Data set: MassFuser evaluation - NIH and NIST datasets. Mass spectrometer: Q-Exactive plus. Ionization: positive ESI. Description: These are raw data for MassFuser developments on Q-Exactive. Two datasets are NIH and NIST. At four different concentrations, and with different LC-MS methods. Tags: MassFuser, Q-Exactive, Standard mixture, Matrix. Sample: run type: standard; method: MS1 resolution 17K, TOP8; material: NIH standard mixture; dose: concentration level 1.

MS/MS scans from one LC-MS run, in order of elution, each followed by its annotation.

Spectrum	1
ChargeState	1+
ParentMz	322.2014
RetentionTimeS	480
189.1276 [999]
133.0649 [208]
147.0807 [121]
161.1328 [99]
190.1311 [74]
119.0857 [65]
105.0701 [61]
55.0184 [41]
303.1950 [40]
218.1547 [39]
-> Composition C18H28NO4+; not identified further. (p = 0.99).
Fragment ions: 189.1276 C13H17O+; 161.1328 C12H17+; 147.0807 C10H11O+; 133.0649 C9H9O+; 119.0857 C9H11+; 105.0701 C8H9+; 55.0184 C3H3O+

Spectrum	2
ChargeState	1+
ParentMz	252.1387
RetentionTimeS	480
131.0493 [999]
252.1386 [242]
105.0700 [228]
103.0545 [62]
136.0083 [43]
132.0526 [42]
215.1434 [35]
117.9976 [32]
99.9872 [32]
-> Composition C17H18NO+; not identified further. (p = 1.00).
Fragment ions: 252.1386 C17H18NO+ precursor; 131.0493 C9H7O+; 105.0700 C8H9+; 103.0545 C8H7+

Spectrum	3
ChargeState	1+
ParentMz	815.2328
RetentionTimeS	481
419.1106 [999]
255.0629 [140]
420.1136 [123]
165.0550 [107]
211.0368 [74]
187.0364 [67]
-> Composition C44H40NaO14+; not identified further. (p = 1.00).
Fragment ions: 419.1106 C22H20NaO7+; 255.0629 C13H12NaO4+; 211.0368 C11H8NaO3+; 187.0364 C9H8NaO3+; 165.0550 C9H9O3+

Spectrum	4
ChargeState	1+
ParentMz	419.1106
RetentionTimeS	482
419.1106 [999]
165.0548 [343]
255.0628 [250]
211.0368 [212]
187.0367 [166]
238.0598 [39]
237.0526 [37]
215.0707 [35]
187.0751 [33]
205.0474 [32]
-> Composition C22H20NaO7+; not identified further. (p = 0.98).
Fragment ions: 419.1106 C22H20NaO7+ precursor; 255.0628 C13H12NaO4+; 238.0598 C13H11NaO3+•; 237.0526 C13H10NaO3+; 215.0707 C13H11O3+; 211.0368 C11H8NaO3+; 205.0474 C9H10NaO4+; 187.0751 C12H11O2+; 187.0367 C9H8NaO3+; 165.0548 C9H9O3+

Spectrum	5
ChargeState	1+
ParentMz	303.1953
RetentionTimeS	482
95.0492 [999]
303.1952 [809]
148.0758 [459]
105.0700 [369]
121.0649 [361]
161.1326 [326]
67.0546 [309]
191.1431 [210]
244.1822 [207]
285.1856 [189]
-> Composition C19H27O3+; not identified further. (p = 0.99).
Fragment ions: 303.1952 C19H27O3+ precursor; 285.1856 C19H25O2+ loss of H2O; 244.1822 C17H24O+•; 191.1431 C13H19O+; 161.1326 C12H17+; 121.0649 C8H9O+; 105.0700 C8H9+; 95.0492 C6H7O+; 67.0546 C5H7+

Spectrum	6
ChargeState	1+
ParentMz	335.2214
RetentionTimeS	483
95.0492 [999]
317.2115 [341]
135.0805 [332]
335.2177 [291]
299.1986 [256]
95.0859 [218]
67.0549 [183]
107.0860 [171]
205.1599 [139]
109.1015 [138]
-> Composition C20H31O4+; not identified further. (p = 1.00).
Fragment ions: 317.2115 C20H29O3+ loss of H2O; 135.0805 C9H11O+; 109.1015 C8H13+; 107.0860 C8H11+; 95.0859 C7H11+; 95.0492 C6H7O+; 67.0549 C5H7+

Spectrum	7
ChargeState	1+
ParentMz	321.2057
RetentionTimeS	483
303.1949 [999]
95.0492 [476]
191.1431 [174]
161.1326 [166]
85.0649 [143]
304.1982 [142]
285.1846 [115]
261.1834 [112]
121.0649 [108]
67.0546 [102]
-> Composition C19H29O4+; not identified further. (p = 0.98).
Fragment ions: 303.1949 C19H27O3+ loss of H2O; 285.1846 C19H25O2+ loss of 2 H2O; 191.1431 C13H19O+; 161.1326 C12H17+; 121.0649 C8H9O+; 95.0492 C6H7O+; 85.0649 C5H9O+; 67.0546 C5H7+

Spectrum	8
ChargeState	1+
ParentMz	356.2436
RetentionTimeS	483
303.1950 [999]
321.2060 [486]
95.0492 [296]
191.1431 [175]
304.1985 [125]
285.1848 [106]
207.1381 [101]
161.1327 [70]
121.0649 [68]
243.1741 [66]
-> Likely formula C19H30O5 ([M+NH4]+, ion C19H34NO5+). (p = 0.99).
Fragment ions: 321.2060 C19H29O4+ loss of H2O + NH3; 303.1950 C19H27O3+ loss of 2 H2O + NH3; 285.1848 C19H25O2+ loss of H9NO3; 243.1741 C17H23O+; 207.1381 C13H19O2+; 191.1431 C13H19O+; 161.1327 C12H17+; 121.0649 C8H9O+; 95.0492 C6H7O+

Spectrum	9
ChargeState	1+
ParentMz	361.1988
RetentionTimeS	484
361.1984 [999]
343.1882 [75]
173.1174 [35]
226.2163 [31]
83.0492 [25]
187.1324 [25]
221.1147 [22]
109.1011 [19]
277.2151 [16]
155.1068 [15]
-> Likely formula C19H30O5 ([M+Na]+, ion C19H30NaO5+). (p = 0.94).
Fragment ions: 361.1984 C19H30NaO5+ precursor; 343.1882 C19H28NaO4+ loss of H2O; 221.1147 C11H18NaO3+; 187.1324 C10H19O3+; 173.1174 C9H17O3+; 155.1068 C9H15O2+; 109.1011 C8H13+; 83.0492 C5H7O+

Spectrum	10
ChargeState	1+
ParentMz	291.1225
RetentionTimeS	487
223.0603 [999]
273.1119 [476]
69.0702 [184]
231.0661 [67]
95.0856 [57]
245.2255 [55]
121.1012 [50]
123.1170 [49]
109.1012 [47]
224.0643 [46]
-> Likely formula C16H18O5 ([M+H]+, ion C16H19O5+). (p = 0.87).
Fragment ions: 273.1119 C16H17O4+ loss of H2O; 231.0661 C13H11O4+ loss of C3H8O; 223.0603 C11H11O5+ loss of C5H8; 123.1170 C9H15+; 121.1012 C9H13+; 109.1012 C8H13+; 95.0856 C7H11+; 69.0702 C5H9+

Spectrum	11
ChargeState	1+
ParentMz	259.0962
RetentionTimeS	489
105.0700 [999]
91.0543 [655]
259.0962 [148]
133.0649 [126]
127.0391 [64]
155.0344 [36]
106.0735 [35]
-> Level 3: C15H14O4 | [M+H]+ | 2',4',6'-Trihydroxydihydrochalcone or isomer | O=C(CCc1ccccc1)c1c(O)cc(O)cc1O.
Fragment ions: 259.0962 C15H15O4+ precursor; 155.0344 C7H7O4+; 133.0649 C9H9O+; 127.0391 C6H7O3+; 105.0700 C8H9+; 91.0543 C7H7+

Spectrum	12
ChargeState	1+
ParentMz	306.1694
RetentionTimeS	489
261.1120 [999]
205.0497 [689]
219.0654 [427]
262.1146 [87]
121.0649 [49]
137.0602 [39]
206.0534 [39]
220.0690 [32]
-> Composition C17H24NO4+; not identified further. (p = 0.98).
Fragment ions: 261.1120 C15H17O4+ loss of C2H7N; 219.0654 C12H11O4+ loss of C5H13N; 205.0497 C11H9O4+; 121.0649 C8H9O+

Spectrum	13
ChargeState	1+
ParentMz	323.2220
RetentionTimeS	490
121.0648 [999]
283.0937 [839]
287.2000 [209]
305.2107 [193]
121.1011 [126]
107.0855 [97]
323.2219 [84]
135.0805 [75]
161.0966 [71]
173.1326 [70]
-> Composition C19H31O4+; not identified further. (p = 0.97).
Fragment ions: 323.2219 C19H31O4+ precursor; 305.2107 C19H29O3+ loss of H2O; 287.2000 C19H27O2+ loss of 2 H2O; 173.1326 C13H17+; 161.0966 C11H13O+; 135.0805 C9H11O+; 121.1011 C9H13+; 121.0648 C8H9O+; 107.0855 C8H11+

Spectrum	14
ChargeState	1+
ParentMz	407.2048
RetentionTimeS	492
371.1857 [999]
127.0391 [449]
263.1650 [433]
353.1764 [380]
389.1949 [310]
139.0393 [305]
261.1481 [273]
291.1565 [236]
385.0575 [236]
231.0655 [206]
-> Likely formula C22H30O7 ([M+H]+, ion C22H31O7+). (p = 0.91).
Fragment ions: 389.1949 C22H29O6+ loss of H2O; 371.1857 C22H27O5+ loss of 2 H2O; 353.1764 C22H25O4+ loss of 3 H2O; 263.1650 C16H23O3+; 261.1481 C16H21O3+; 231.0655 C13H11O4+; 139.0393 C7H7O3+; 127.0391 C6H7O3+
Candidates for C22H30O7 [M+H]+, with the chance of each: Trichopsistide B, CCCCCCC1OC23CCC(O)C4(O)Oc5cc(C)oc(=O)c5C(CC1O2)C34: 0.15; something else: 0.85

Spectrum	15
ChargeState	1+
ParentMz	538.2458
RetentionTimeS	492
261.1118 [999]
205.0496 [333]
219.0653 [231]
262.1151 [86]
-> Level 2: 8-hydroxy-7-methoxy-3-(2-methylbut-3-en-2-yl)chromen-2-one | C15H16O4 | [2M+NH4]+ | O=c1oc2c(O)c(OC)ccc2cc1C(C)(C)C=C.
Fragment ions: 261.1118 C15H17O4+; 219.0653 C12H11O4+; 205.0496 C11H9O4+

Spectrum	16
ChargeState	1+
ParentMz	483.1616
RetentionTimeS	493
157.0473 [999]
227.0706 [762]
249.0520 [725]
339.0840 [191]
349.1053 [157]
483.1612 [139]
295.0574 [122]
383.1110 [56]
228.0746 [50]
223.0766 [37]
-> Likely formula C24H28O9 ([M+Na]+, ion C24H28NaO9+). (p = 0.97).
Fragment ions: 483.1612 C24H28NaO9+ precursor; 349.1053 C19H18NaO5+; 339.0840 C17H16NaO6+; 295.0574 C15H12NaO5+; 249.0520 C14H10NaO3+; 227.0706 C14H11O3+; 157.0473 C5H10NaO4+

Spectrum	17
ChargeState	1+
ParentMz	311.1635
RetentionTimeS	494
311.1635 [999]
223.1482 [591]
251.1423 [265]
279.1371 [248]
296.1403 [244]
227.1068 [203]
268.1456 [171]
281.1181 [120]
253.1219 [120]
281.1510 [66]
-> Composition C20H23O3+; not identified further. (p = 0.99).
Fragment ions: 311.1635 C20H23O3+ precursor; 296.1403 C19H20O3+•; 281.1181 C18H17O3+ loss of C2H6; 279.1371 C19H19O2+ loss of CH4O; 268.1456 C18H20O2+•; 253.1219 C17H17O2+ loss of C3H6O; 251.1423 C18H19O+ loss of C2H4O2; 227.1068 C15H15O2+ loss of C5H8O; 223.1482 C17H19+ loss of C3H4O3

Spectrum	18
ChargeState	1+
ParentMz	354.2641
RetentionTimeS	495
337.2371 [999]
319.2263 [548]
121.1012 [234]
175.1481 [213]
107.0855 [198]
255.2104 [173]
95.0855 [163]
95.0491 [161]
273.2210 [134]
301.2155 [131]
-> Likely formula C20H32O4 ([M+NH4]+, ion C20H36NO4+). (p = 0.99).
Fragment ions: 337.2371 C20H33O4+ loss of NH3; 319.2263 C20H31O3+ loss of H2O + NH3; 301.2155 C20H29O2+ loss of 2 H2O + NH3; 273.2210 C19H29O+ loss of CH7NO3; 255.2104 C19H27+ loss of CH9NO4; 175.1481 C13H19+; 121.1012 C9H13+; 107.0855 C8H11+; 95.0855 C7H11+; 95.0491 C6H7O+

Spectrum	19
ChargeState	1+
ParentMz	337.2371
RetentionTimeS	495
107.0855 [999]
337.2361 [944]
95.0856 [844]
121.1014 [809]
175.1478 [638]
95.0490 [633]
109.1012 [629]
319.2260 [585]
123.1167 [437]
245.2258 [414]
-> Composition C20H33O4+; not identified further. (p = 1.00) May be an in-source fragment of 18.
Fragment ions: 337.2361 C20H33O4+ precursor; 319.2260 C20H31O3+ loss of H2O; 245.2258 C18H29+ loss of C2H4O4; 175.1478 C13H19+; 123.1167 C9H15+; 121.1014 C9H13+; 109.1012 C8H13+; 107.0855 C8H11+; 95.0856 C7H11+; 95.0490 C6H7O+

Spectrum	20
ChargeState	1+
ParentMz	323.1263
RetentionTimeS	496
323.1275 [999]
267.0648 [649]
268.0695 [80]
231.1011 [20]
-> Licoflavone A, CC(C)=CCc1cc2c(=O)cc(-c3ccc(O)cc3)oc2cc1O or a close isomer (C20H18O4, [M+H]+). (p = 0.98).
Fragment ions: 323.1275 C20H19O4+ precursor; 267.0648 C16H11O4+ loss of C4H8

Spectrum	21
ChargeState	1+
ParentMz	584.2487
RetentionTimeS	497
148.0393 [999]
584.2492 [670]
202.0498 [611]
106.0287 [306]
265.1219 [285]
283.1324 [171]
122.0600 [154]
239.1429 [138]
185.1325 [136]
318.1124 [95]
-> C31H37NO10, seen as [M+H]+. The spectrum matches Pyripyropene A, CC(=O)OCC1(C)C(OC(C)=O)CCC2(C)C1CC(OC(C)=O)C1(C)Oc3cc(-c4cccnc4)oc(=O)c3C(O)C21 (MSI level 2).
Fragment ions: 584.2492 C31H38NO10+ precursor; 318.1124 C20H16NO3+; 283.1324 C18H19O3+; 265.1219 C18H17O2+; 239.1429 C17H19O+; 202.0498 C11H8NO3+; 185.1325 C14H17+; 148.0393 C8H6NO2+; 122.0600 C7H8NO+; 106.0287 C6H4NO+

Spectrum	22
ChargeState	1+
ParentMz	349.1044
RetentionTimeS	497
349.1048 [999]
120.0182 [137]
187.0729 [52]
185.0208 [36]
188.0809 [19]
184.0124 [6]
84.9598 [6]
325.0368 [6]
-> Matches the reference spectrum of 7-[(E)-3-methyl-4-(4-methyl-5-oxo-2H-furan-2-yl)but-2-enoxy]chromen-2-one. Formula C19H18O5, ion [M+Na]+, structure CC(=CCOc1ccc2ccc(=O)oc2c1)CC1C=C(C)C(=O)O1.
Fragment ions: 349.1048 C19H18NaO5+ precursor; 188.0809 C10H13NaO2+•; 187.0729 C10H12NaO2+; 185.0208 C9H6NaO3+

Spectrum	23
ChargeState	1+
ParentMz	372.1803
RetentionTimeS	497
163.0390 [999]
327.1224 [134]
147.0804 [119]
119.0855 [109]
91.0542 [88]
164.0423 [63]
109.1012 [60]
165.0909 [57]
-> Composition C21H26NO5+; not identified further. Class: Coumarins and derivatives. (p = 0.98).
Fragment ions: 327.1224 C19H19O5+ loss of C2H7N; 165.0909 C10H13O2+; 163.0390 C9H7O3+; 147.0804 C10H11O+; 119.0855 C9H11+; 109.1012 C8H13+; 91.0542 C7H7+

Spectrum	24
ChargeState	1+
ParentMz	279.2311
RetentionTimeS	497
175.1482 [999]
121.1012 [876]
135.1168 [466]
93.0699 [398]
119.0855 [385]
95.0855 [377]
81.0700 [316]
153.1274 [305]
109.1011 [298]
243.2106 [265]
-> Composition C18H31O2+; not identified further. (p = 1.00).
Fragment ions: 243.2106 C18H27+ loss of 2 H2O; 175.1482 C13H19+; 153.1274 C10H17O+; 135.1168 C10H15+; 121.1012 C9H13+; 119.0855 C9H11+; 109.1011 C8H13+; 95.0855 C7H11+; 93.0699 C7H9+; 81.0700 C6H9+

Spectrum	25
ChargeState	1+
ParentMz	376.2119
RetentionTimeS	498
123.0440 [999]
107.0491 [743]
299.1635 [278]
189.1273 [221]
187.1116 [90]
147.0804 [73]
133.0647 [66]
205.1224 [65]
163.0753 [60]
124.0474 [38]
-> Likely formula C21H26O5 ([M+NH4]+, ion C21H30NO5+). (p = 0.99).
Fragment ions: 299.1635 C19H23O3+ loss of C2H7NO2; 205.1224 C13H17O2+; 189.1273 C13H17O+; 187.1116 C13H15O+; 163.0753 C10H11O2+; 147.0804 C10H11O+; 133.0647 C9H9O+; 123.0440 C7H7O2+; 107.0491 C7H7O+
Candidates for C21H26O5 [M+NH4]+, with the chance of each: CC(=O)OC(CCCCc1ccc(O)cc1)CCc1ccc(O)c(O)c1: 0.47; CC(=O)OC(CCCCc1ccc(O)c(O)c1)CCc1ccc(O)cc1: 0.10; something else: 0.43

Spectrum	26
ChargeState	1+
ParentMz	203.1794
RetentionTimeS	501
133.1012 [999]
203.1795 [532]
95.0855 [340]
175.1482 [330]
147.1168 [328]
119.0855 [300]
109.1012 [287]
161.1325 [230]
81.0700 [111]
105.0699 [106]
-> Composition C15H23+; not identified further. (p = 1.00).
Fragment ions: 203.1795 C15H23+ precursor; 175.1482 C13H19+ loss of C2H4; 161.1325 C12H17+ loss of C3H6; 147.1168 C11H15+ loss of C4H8; 133.1012 C10H13+ loss of C5H10; 119.0855 C9H11+ loss of C6H12; 109.1012 C8H13+ loss of C7H10; 105.0699 C8H9+ loss of C7H14; 95.0855 C7H11+; 81.0700 C6H9+

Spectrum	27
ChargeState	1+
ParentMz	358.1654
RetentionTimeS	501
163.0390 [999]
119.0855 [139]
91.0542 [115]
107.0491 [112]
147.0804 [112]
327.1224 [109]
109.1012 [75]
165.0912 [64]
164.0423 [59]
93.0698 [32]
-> Tentative composition C20H24NO5+. (p = 0.85).
Fragment ions: 327.1224 C19H19O5+ loss of CH5N; 165.0912 C10H13O2+; 163.0390 C9H7O3+; 147.0804 C10H11O+; 119.0855 C9H11+; 109.1012 C8H13+; 107.0491 C7H7O+; 91.0542 C7H7+

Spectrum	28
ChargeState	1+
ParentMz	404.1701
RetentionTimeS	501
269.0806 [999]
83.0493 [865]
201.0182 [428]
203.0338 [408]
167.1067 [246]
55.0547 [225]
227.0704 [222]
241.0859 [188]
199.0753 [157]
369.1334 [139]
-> [M+NH4]+, C21H22O7, CC=C(C)C(=O)OC(COc1c2occc2cc2ccc(=O)oc12)C(C)(C)O, [3-hydroxy-3-methyl-1-(7-oxofuro[3,2-g]chromen-9-yl)oxybutan-2-yl] (Z)-2-methylbut-2-enoate [level 2] Could also be [3-hydroxy-2-methyl-4-(7-oxofuro[3,2-g]chromen-9-yl)oxybutan-2-yl] (Z)-2-methylbut-2-enoate (CC=C(C)C(=O)OC(C)(C)C(O)COc1c2occc2cc2ccc(=O)oc12).
Fragment ions: 369.1334 C21H21O6+ loss of H2O + NH3; 269.0806 C16H13O4+; 241.0859 C15H13O3+; 227.0704 C14H11O3+; 203.0338 C11H7O4+; 199.0753 C13H11O2+; 167.1067 C10H15O2+; 83.0493 C5H7O+; 55.0547 C4H7+

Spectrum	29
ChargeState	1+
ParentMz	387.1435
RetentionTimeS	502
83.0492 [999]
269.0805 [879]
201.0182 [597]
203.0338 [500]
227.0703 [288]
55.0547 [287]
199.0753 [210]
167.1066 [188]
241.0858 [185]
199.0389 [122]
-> CC=C(C)C(=O)OC(COc1c2occc2cc2ccc(=O)oc12)C(C)(C)O or a close isomer (C21H22O7, [M+H]+). Class: Coumarins and derivatives. (p = 0.93).
Fragment ions: 269.0805 C16H13O4+; 241.0858 C15H13O3+; 227.0703 C14H11O3+; 203.0338 C11H7O4+; 199.0753 C13H11O2+; 199.0389 C12H7O3+; 167.1066 C10H15O2+; 83.0492 C5H7O+; 55.0547 C4H7+
Candidates for C21H22O7 [M+H]+, with the chance of each: CC=C(C)C(=O)OC(COc1c2occc2cc2ccc(=O)oc12)C(C)(C)O: 0.27; Heraclenol 2'-O-senecioate, CC(C)=CC(=O)OC(COc1c2occc2cc2ccc(=O)oc12)C(C)(C)O: 0.16; CC=C(C)C(=O)OC(C)(C)C(O)COc1c2occc2cc2ccc(=O)oc12: 0.06; something else: 0.51

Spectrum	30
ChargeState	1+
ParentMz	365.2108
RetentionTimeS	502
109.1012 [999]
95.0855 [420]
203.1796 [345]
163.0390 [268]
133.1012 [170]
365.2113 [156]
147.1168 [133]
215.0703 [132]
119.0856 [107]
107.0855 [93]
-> Putatively 7-[(6-hydroxy-5,5,8a-trimethyl-2-methylidene-3,4,4a,6,7,8-hexahydro-1H-naphthalen-1-yl)methoxy]chromen-2-one (C24H30O4, [M+H-H2O]+): c1cc(=O)oc2cc(OCC3C(=C)CCC4C(C)(C)C(O)CCC34C)ccc12.
Fragment ions: 365.2113 C24H29O3+ precursor; 215.0703 C13H11O3+; 203.1796 C15H23+; 163.0390 C9H7O3+ (*Oc1ccc2ccc(=O)oc2c1); 147.1168 C11H15+; 133.1012 C10H13+; 119.0856 C9H11+; 109.1012 C8H13+; 107.0855 C8H11+; 95.0855 C7H11+

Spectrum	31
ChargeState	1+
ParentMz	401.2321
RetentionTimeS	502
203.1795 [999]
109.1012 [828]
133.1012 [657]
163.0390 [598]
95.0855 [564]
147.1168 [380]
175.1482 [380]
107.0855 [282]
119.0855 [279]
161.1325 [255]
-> Neutral formula C24H32O5 ([M+H]+); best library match 7-[(2,6-dihydroxy-2,5,5,8a-tetramethyl-3,4,4a,6,7,8-hexahydro-1H-naphthalen-1-yl)methoxy]chromen-2-one, SMILES CC1(O)CCC2C(C)(C)C(O)CCC2(C)C1COc1ccc2ccc(=O)oc2c1.
Fragment ions: 203.1795 C15H23+; 175.1482 C13H19+; 163.0390 C9H7O3+ (*Oc1ccc2ccc(=O)oc2c1); 161.1325 C12H17+; 147.1168 C11H15+; 133.1012 C10H13+; 119.0855 C9H11+; 109.1012 C8H13+; 107.0855 C8H11+; 95.0855 C7H11+

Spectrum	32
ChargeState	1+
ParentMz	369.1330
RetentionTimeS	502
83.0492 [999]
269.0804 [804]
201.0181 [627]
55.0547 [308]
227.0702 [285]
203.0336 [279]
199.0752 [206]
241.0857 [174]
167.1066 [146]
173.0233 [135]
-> Composition C21H21O6+; not identified further. (p = 1.00).
Fragment ions: 269.0804 C16H13O4+; 241.0857 C15H13O3+; 227.0702 C14H11O3+; 203.0336 C11H7O4+; 199.0752 C13H11O2+; 167.1066 C10H15O2+; 83.0492 C5H7O+; 55.0547 C4H7+

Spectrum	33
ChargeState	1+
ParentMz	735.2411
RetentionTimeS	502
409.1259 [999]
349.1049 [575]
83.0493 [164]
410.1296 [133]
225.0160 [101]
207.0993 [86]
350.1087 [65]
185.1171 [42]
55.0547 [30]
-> Composition C40H40NaO12+; not identified further. (p = 0.95).
Fragment ions: 409.1259 C21H22NaO7+; 349.1049 C19H18NaO5+; 225.0160 C11H6NaO4+; 207.0993 C10H16NaO3+; 185.1171 C10H17O3+; 83.0493 C5H7O+

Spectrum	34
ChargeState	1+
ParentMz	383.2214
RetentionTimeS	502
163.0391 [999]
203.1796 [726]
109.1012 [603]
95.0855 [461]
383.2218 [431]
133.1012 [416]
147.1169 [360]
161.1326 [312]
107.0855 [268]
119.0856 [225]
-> Level 2: 7-[(6-hydroxy-5,5,8a-trimethyl-2-methylidene-3,4,4a,6,7,8-hexahydro-1H-naphthalen-1-yl)methoxy]chromen-2-one | C24H30O4 | [M+H]+ | C=C1CCC2C(C)(C)C(O)CCC2(C)C1COc1ccc2ccc(=O)oc2c1 Ambiguous: 7-[(6-hydroxy-2,5,5,8a-tetramethyl-1,4,4a,6,7,8-hexahydronaphthalen-1-yl)methoxy]chromen-2-one (CC1=CCC2C(C)(C)C(O)CCC2(C)C1COc1ccc2ccc(=O)oc2c1) fits too.
Fragment ions: 383.2218 C24H31O4+ precursor; 203.1796 C15H23+; 163.0391 C9H7O3+; 161.1326 C12H17+; 147.1169 C11H15+; 133.1012 C10H13+; 119.0856 C9H11+; 109.1012 C8H13+; 107.0855 C8H11+; 95.0855 C7H11+

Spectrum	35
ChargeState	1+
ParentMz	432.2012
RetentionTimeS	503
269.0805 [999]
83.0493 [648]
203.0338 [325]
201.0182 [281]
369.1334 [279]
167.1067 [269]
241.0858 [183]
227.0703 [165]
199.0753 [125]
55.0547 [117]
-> Likely formula C23H26O7 ([M+NH4]+, ion C23H30NO7+). Class: Coumarins and derivatives. (p = 1.00).
Fragment ions: 369.1334 C21H21O6+ loss of C2H9NO; 269.0805 C16H13O4+; 241.0858 C15H13O3+; 227.0703 C14H11O3+; 203.0338 C11H7O4+; 199.0753 C13H11O2+; 167.1067 C10H15O2+; 83.0493 C5H7O+; 55.0547 C4H7+
Candidates for C23H26O7 [M+NH4]+, with the chance of each: CC=C(C)C(=O)OC(COc1c2occc2cc2ccc(=O)oc12)C(C)(C)OCC (in silico): 0.17; something else: 0.83

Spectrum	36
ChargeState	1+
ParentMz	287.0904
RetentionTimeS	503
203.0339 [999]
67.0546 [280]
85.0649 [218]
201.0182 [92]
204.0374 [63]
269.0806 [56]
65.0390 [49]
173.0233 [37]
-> Composition C16H15O5+; not identified further. Possibly formed in the source. (p = 1.00).
Fragment ions: 269.0806 C16H13O4+ loss of H2O; 203.0339 C11H7O4+ loss of C5H8O; 85.0649 C5H9O+; 67.0546 C5H7+; 65.0390 C5H5+

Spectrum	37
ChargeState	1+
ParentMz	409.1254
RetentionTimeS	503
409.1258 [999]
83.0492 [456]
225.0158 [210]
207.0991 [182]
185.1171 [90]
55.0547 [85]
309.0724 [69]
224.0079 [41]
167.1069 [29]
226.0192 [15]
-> Composition C21H22NaO7+; not identified further. Class: Coumarins and derivatives. Possibly formed in the source. (p = 1.00).
Fragment ions: 409.1258 C21H22NaO7+ precursor; 309.0724 C16H14NaO5+; 225.0158 C11H6NaO4+; 207.0991 C10H16NaO3+; 185.1171 C10H17O3+; 167.1069 C10H15O2+; 83.0492 C5H7O+; 55.0547 C4H7+

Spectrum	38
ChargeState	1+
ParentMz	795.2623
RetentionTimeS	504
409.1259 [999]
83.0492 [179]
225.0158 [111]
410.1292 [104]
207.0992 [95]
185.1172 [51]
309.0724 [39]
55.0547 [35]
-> Composition C42H44NaO14+; not identified further. Class: Coumarins and derivatives. (p = 1.00).
Fragment ions: 409.1259 C21H22NaO7+; 225.0158 C11H6NaO4+; 207.0992 C10H16NaO3+; 185.1172 C10H17O3+; 83.0492 C5H7O+
